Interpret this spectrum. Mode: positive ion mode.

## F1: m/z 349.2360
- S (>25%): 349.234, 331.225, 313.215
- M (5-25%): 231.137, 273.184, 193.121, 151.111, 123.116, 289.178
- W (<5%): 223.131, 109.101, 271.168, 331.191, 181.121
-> Ion formula C21H33O4+; adduct and structure open. (p = 0.99). Observed at 8.7 min.
Peak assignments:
- 109.101: C8H13+
- 123.116: C9H15+
- 151.111: C10H15O+
- 181.121: C11H17O2+
- 193.121: C12H17O2+
- 223.131: C13H19O3+
- 231.137: C15H19O2+
- 271.168: C18H23O2+ loss of C3H10O2
- 273.184: C18H25O2+ loss of C3H8O2
- 289.178: C18H25O3+ loss of C3H8O
- 313.215: C21H29O2+ loss of 2 H2O
- 331.225: C21H31O3+ loss of H2O
- 349.234: precursor

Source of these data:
Source given for the study: environmental samples
Mass spectrometer: LTQ Orbitrap Elite
This injection: material: aerosol; method: LC-MS/MS positive mode, LTQ Orbitrap Elite; latitude and longitude as deposited: 32.87 N, 117.25 W; setting: coastal air
Data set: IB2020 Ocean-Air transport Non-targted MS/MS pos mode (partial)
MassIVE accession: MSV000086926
